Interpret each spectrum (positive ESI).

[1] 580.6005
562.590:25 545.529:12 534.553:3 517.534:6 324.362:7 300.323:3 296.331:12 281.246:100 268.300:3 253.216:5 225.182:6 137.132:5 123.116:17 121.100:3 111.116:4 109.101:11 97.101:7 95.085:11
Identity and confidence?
Ion C38H78NO2+, likely [M+H]+ of C38H77NO2; structure open. (p = 0.83). It comes off at 58.1 min.
Assigned peaks: 95.085: C7H11+; 97.101: C7H13+; 109.101: C8H13+; 111.116: C8H15+; 123.116: C9H15+; 137.132: C10H17+; 253.216: C16H29O2+; 281.246: C18H33O2+; 296.331: C20H42N+; 324.362: C22H46N+; 517.534: C36H69O+ (C2H9NO lost); 562.590: C38H76NO+ (H2O lost)

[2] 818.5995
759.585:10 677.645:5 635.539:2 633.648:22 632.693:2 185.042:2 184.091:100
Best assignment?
Not annotated. It comes off at 55.0 min.

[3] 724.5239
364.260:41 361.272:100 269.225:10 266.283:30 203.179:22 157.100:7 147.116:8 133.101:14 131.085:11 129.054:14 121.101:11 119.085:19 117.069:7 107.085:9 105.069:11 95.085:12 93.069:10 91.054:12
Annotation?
Ion formula C41H75NO7P+; adduct and structure open. Likely class: Glycerophospholipids. (p = 1.00). It comes off at 56.5 min.
Assigned peaks: 91.054: C7H7+; 93.069: C7H9+; 95.085: C7H11+; 105.069: C8H9+; 107.085: C8H11+; 117.069: C9H9+; 119.085: C9H11+; 121.101: C9H13+; 129.054: C6H9O3+; 131.085: C10H11+; 133.101: C10H13+; 147.116: C11H15+; 157.100: C12H13+; 203.179: C15H23+; 266.283: C18H36N+; 269.225: C20H29+; 361.272: C23H37O3+; 364.260: C18H39NO4P+

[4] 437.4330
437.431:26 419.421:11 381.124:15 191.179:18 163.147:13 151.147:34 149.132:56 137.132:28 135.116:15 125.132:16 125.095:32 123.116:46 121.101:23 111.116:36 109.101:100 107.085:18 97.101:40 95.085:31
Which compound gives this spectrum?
Ion formula C29H57O2+; adduct and structure open. (p = 0.96). It comes off at 52.7 min.
Assigned peaks: 95.085: C7H11+; 97.101: C7H13+; 107.085: C8H11+; 109.101: C8H13+; 111.116: C8H15+; 121.101: C9H13+; 123.116: C9H15+; 125.095: C8H13O+; 125.132: C9H17+; 135.116: C10H15+; 137.132: C10H17+; 149.132: C11H17+; 151.147: C11H19+; 163.147: C12H19+; 191.179: C14H23+; 419.421: C29H55O+ (H2O lost); 437.431: C29H57O2+ precursor

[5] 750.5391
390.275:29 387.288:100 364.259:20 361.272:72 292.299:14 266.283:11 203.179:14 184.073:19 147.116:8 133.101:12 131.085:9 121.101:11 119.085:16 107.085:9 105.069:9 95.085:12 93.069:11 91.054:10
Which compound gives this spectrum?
Ion formula C43H77NO7P+; adduct and structure open. Likely class: Glycerophospholipids. (p = 1.00). It comes off at 56.2 min.
Assigned peaks: 91.054: C7H7+; 93.069: C7H9+; 95.085: C7H11+; 105.069: C8H9+; 107.085: C8H11+; 119.085: C9H11+; 121.101: C9H13+; 131.085: C10H11+; 133.101: C10H13+; 147.116: C11H15+; 184.073: C5H15NO4P+; 203.179: C15H23+; 266.283: C18H36N+; 292.299: C20H38N+; 361.272: C23H37O3+; 364.259: C18H39NO4P+; 387.288: C25H39O3+; 390.275: C20H41NO4P+

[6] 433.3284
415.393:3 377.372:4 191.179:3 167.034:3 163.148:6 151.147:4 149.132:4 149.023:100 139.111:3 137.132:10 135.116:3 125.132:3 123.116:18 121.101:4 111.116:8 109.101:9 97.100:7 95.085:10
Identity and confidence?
Ion formula C27H45O4+; adduct and structure open. Likely class: Benzene and substituted derivatives. (p = 0.95). It comes off at 52.8 min.
Assigned peaks: 95.085: C7H11+; 97.100: C7H13+; 109.101: C8H13+; 111.116: C8H15+; 121.101: C9H13+; 123.116: C9H15+; 137.132: C10H17+; 149.023: C8H5O3+; 149.132: C11H17+; 163.148: C12H19+

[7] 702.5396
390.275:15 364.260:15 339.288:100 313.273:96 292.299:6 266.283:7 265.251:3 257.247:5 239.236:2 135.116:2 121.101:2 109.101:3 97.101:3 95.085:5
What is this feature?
Ion formula C39H77NO7P+; adduct and structure open. Likely class: Glycerophospholipids. (p = 0.99). It comes off at 58.0 min.
Assigned peaks: 95.085: C7H11+; 257.247: C16H33O2+; 266.283: C18H36N+; 292.299: C20H38N+; 313.273: C19H37O3+; 339.288: C21H39O3+; 364.260: C18H39NO4P+; 390.275: C20H41NO4P+

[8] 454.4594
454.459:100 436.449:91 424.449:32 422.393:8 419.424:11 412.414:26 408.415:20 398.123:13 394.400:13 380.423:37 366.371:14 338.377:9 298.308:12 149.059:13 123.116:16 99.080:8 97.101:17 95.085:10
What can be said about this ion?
Ion formula C29H60NO2+; adduct and structure open. (p = 0.99). It comes off at 53.7 min.
Assigned peaks: 95.085: C7H11+; 97.101: C7H13+; 99.080: C6H11O+; 123.116: C9H15+; 298.308: C19H40NO+ (C10H20O lost); 338.377: C23H48N+ (C6H12O2 lost); 366.371: C24H48NO+ (C5H12O lost); 380.423: C26H54N+ (C3H6O2 lost); 412.414: C26H54NO2+ (C3H6 lost); 419.424: C29H55O+ (H2O + NH3 lost); 424.449: C28H58NO+ (CH2O lost); 436.449: C29H58NO+ (H2O lost); 454.459: C29H60NO2+ precursor

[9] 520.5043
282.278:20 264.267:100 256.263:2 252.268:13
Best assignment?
Head-group and chain ions give ceramide: Cer 18:1;O2/16:0, C34H67NO3, [M+H-H2O]+. It comes off at 56.2 min.
Assigned peaks: 252.268: C17H34N+; 264.267: C18H34N+; 282.278: C18H36NO+

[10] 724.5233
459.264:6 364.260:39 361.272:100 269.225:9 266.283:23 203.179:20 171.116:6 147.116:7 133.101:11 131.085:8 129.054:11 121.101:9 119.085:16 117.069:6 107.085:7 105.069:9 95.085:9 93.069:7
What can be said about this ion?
Ion formula C41H75NO7P+; adduct and structure open. Likely class: Glycerophospholipids. (p = 1.00). It comes off at 55.5 min.
Assigned peaks: 93.069: C7H9+; 95.085: C7H11+; 105.069: C8H9+; 107.085: C8H11+; 117.069: C9H9+; 119.085: C9H11+; 121.101: C9H13+; 129.054: C6H9O3+; 131.085: C10H11+; 133.101: C10H13+; 147.116: C11H15+; 171.116: C13H15+; 203.179: C15H23+; 266.283: C18H36N+; 269.225: C20H29+; 361.272: C23H37O3+; 364.260: C18H39NO4P+

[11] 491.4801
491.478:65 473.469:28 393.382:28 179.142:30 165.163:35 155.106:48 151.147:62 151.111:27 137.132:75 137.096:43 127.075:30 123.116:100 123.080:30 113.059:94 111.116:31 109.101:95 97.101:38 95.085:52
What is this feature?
Tentative composition C33H63O2+. (p = 0.79). It comes off at 58.2 min.
Assigned peaks: 95.085: C7H11+; 97.101: C7H13+; 109.101: C8H13+; 111.116: C8H15+; 113.059: C6H9O2+; 123.080: C8H11O+; 123.116: C9H15+; 127.075: C7H11O2+; 137.096: C9H13O+; 137.132: C10H17+; 151.111: C10H15O+; 151.147: C11H19+; 155.106: C9H15O2+; 165.163: C12H21+; 179.142: C12H19O+; 473.469: C33H61O+ (H2O lost); 491.478: C33H63O2+ precursor

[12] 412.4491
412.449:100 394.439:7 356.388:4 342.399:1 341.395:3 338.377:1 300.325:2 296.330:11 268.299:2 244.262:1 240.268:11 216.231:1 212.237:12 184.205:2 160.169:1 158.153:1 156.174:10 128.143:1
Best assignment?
Ion C27H58NO+, likely [M+H]+ of C27H57NO; structure open. Likely class: Organonitrogen compounds. (p = 0.87). It comes off at 54.9 min.
Assigned peaks: 128.143: C8H18N+; 156.174: C10H22N+; 158.153: C9H20NO+; 160.169: C9H22NO+; 184.205: C12H26N+; 212.237: C14H30N+; 216.231: C13H30NO+ (C14H28 lost); 240.268: C16H34N+ (C11H24O lost); 244.262: C15H34NO+ (C12H24 lost); 268.299: C18H38N+ (C9H20O lost); 296.330: C20H42N+ (C7H16O lost); 300.325: C19H42NO+ (C8H16 lost); 338.377: C23H48N+ (C4H10O lost); 356.388: C23H50NO+ (C4H8 lost); 394.439: C27H56N+ (H2O lost); 412.449: C27H58NO+ precursor

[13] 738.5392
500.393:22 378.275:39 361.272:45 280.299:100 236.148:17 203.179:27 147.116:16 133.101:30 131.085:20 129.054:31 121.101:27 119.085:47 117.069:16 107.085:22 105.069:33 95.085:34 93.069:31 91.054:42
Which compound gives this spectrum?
Ion formula C42H77NO7P+; adduct and structure open. Likely class: Glycerophospholipids. (p = 1.00). It comes off at 57.2 min.
Assigned peaks: 91.054: C7H7+; 93.069: C7H9+; 95.085: C7H11+; 105.069: C8H9+; 107.085: C8H11+; 117.069: C9H9+; 119.085: C9H11+; 121.101: C9H13+; 129.054: C6H9O3+; 131.085: C10H11+; 133.101: C10H13+; 147.116: C11H15+; 203.179: C15H23+; 280.299: C19H38N+; 361.272: C23H37O3+; 378.275: C19H41NO4P+

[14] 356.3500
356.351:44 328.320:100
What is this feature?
Ion formula C22H46NO2+; adduct and structure open. (p = 0.99). It comes off at 52.8 min.
Assigned peaks: 328.320: C20H42NO2+ (C2H4 lost); 356.351: C22H46NO2+ precursor

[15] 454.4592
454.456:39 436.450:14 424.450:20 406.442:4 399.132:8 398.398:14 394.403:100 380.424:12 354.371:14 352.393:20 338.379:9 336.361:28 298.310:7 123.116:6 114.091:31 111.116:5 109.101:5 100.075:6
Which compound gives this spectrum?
Ion formula C29H60NO2+; adduct and structure open. (p = 0.99). It comes off at 54.8 min.
Assigned peaks: 100.075: C5H10NO+; 109.101: C8H13+; 111.116: C8H15+; 114.091: C6H12NO+; 123.116: C9H15+; 298.310: C19H40NO+ (C10H20O lost); 336.361: C23H46N+ (C6H14O2 lost); 352.393: C24H50N+ (C5H10O2 lost); 354.371: C23H48NO+ (C6H12O lost); 380.424: C26H54N+ (C3H6O2 lost); 394.403: C26H52NO+ (C3H8O lost); 398.398: C25H52NO2+ (C4H8 lost); 424.450: C28H58NO+ (CH2O lost); 436.450: C29H58NO+ (H2O lost); 454.456: C29H60NO2+ precursor

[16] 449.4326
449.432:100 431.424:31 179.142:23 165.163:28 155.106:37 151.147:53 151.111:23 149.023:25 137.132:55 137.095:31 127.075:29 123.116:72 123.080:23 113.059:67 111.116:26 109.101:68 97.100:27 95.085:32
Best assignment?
The ion is best explained as C30H57O2+. It comes off at 53.7 min.
Assigned peaks: 95.085: C7H11+; 97.100: C7H13+; 109.101: C8H13+; 111.116: C8H15+; 113.059: C6H9O2+; 123.080: C8H11O+; 123.116: C9H15+; 127.075: C7H11O2+; 137.095: C9H13O+; 137.132: C10H17+; 151.111: C10H15O+; 151.147: C11H19+; 155.106: C9H15O2+; 165.163: C12H21+; 179.142: C12H19O+; 431.424: C30H55O+ (H2O lost); 449.432: C30H57O2+ precursor

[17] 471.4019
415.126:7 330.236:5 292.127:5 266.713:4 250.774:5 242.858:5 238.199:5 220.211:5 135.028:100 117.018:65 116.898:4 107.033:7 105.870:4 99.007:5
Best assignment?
Ion C28H55O5+, likely [M+H]+ of C28H54O5; structure open. (p = 0.92). It comes off at 53.4 min.
Assigned peaks: 99.007: C4H3O3+; 107.033: C3H7O4+; 117.018: C4H5O4+; 135.028: C4H7O5+
Possible structures for C28H54O5 [M+H]+ (probability): didodecyl 2-hydroxybutanedioate, CCCCCCCCCCCCOC(=O)CC(O)C(=O)OCCCCCCCCCCCC: 16%; bis(2-butyloctyl) 2-hydroxybutanedioate, CCCCCCC(CCCC)COC(=O)CC(O)C(=O)OCC(CCCC)CCCCCC: 5%; bis(10-methylundecyl) 2-hydroxybutanedioate, CC(C)CCCCCCCCCOC(=O)CC(O)C(=O)OCCCCCCCCCC(C)C: 4%; bis(4-butyloctyl) 2-hydroxybutanedioate, CCCCC(CCCC)CCCOC(=O)CC(O)C(=O)OCCCC(CCCC)CCCC: 4%; something else: 71%

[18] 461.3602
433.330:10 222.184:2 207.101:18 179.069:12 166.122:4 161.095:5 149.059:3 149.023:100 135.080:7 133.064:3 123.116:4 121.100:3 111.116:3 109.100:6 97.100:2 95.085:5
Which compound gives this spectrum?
Ion formula C29H49O4+; adduct and structure open. (p = 0.96). It comes off at 53.6 min.
Assigned peaks: 95.085: C7H11+; 109.100: C8H13+; 135.080: C9H11O+; 149.023: C8H5O3+; 161.095: C11H13O+; 179.069: C10H11O3+; 207.101: C12H15O3+; 433.330: C27H45O4+ (C2H4 lost)

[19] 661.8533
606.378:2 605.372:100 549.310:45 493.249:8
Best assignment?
No annotation. It comes off at 57.1 min.

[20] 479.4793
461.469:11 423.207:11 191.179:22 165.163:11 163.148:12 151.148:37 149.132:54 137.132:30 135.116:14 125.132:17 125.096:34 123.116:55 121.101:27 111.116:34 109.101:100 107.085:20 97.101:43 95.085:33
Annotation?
Precursor ion composition C32H63O2+; no structure assigned. It comes off at 57.4 min.
Assigned peaks: 95.085: C7H11+; 97.101: C7H13+; 107.085: C8H11+; 109.101: C8H13+; 111.116: C8H15+; 121.101: C9H13+; 123.116: C9H15+; 125.096: C8H13O+; 125.132: C9H17+; 135.116: C10H15+; 137.132: C10H17+; 149.132: C11H17+; 151.148: C11H19+; 163.148: C12H19+; 165.163: C12H21+; 191.179: C14H23+; 461.469: C32H61O+ (H2O lost)

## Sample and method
Organism or sample type: Homo sapiens
Instrument: LTQ Orbitrap Velos
Sample metadata: treatment: icMERS-CoV infection; time: 48 h; method: lipidomics, positive mode, HSS T3 column, LTQ Orbitrap Velos; extract: MPLEx chloroform phase (lipids); material: primary human microvascular endothelial cells
Dataset: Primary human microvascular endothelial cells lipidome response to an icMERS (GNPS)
